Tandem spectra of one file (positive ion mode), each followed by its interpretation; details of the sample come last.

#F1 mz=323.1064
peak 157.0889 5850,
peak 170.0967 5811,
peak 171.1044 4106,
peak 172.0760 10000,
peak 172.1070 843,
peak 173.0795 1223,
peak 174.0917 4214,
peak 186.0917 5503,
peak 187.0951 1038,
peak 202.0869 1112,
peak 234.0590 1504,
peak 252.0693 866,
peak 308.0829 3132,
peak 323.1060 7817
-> Likely formula C15H18N2O4S ([M+H]+, ion C15H19N2O4S+). Class: Naphthalenes. Estimated probability 0.94. Observed at 16.3 min.
Chance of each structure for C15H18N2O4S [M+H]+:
0.40 CN(C)c1cccc2c(S(=O)(=O)N(C)CC(=O)O)cccc12
0.19 CC(NS(=O)(=O)c1cccc2c(N(C)C)cccc12)C(=O)O
0.41 not listed
Peak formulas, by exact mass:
323.1060 = C15H19N2O4S+ precursor
308.0829 = C14H16N2O4S+•
252.0693 = C12H14NO3S+ (loss of C3H5NO)
234.0590 = C12H12NO2S+ (loss of C3H7NO2)
202.0869 = C12H12NO2+
186.0917 = C12H12NO+
172.0760 = C11H10NO+
157.0889 = C11H11N+•

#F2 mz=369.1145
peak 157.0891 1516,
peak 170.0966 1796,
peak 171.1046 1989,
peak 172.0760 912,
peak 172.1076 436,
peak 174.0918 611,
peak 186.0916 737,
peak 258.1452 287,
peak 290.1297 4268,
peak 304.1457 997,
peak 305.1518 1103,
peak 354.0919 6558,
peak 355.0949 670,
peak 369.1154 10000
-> No annotation. Observed at 16.5 min.

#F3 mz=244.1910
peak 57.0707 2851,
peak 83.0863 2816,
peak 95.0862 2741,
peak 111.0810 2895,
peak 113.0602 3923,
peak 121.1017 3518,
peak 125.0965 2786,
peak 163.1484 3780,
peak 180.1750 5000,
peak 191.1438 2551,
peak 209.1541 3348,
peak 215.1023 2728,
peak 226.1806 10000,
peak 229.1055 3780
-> Ion formula C13H26NO3+; adduct and structure open. Estimated probability 0.99. Observed at 16.5 min.
Peak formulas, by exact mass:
226.1806 = C13H24NO2+ (loss of H2O)
209.1541 = C13H21O2+ (loss of H2O + NH3)
191.1438 = C13H19O+ (loss of 2 H2O + NH3)
180.1750 = C12H22N+ (loss of CH2O2 + H2O)
163.1484 = C12H19+ (loss of CH7NO3)
125.0965 = C8H13O+
121.1017 = C9H13+
113.0602 = C6H9O2+
111.0810 = C7H11O+
95.0862 = C7H11+
83.0863 = C6H11+
57.0707 = C4H9+

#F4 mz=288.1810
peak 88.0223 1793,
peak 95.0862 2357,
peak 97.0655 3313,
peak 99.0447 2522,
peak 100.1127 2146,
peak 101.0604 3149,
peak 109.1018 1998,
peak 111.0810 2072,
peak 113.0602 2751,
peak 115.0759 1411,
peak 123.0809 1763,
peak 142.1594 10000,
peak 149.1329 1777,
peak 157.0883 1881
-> Ion formula C14H26NO5+; adduct and structure open. Estimated probability 0.97. Observed at 16.5 min.
Peak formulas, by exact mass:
149.1329 = C11H17+
123.0809 = C8H11O+
115.0759 = C6H11O2+
113.0602 = C6H9O2+
111.0810 = C7H11O+
109.1018 = C8H13+
101.0604 = C5H9O2+
99.0447 = C5H7O2+
97.0655 = C6H9O+
95.0862 = C7H11+

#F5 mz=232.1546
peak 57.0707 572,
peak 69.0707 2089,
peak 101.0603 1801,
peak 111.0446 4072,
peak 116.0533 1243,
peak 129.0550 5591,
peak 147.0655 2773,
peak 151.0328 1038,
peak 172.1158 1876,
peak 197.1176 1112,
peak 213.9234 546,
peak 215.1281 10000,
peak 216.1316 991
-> Ion formula C11H22NO4+; adduct and structure open. Estimated probability 1.00. Observed at 16.5 min.
Peak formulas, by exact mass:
215.1281 = C11H19O4+ (loss of NH3)
197.1176 = C11H17O3+ (loss of H2O + NH3)
147.0655 = C6H11O4+ (loss of C5H11N)
129.0550 = C6H9O3+
111.0446 = C6H7O2+
101.0603 = C5H9O2+
69.0707 = C5H9+
57.0707 = C4H9+

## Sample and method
Source given for the study: environmental samples
Sample: method: amino acid targeted analysis; material: fracking fluid
Title: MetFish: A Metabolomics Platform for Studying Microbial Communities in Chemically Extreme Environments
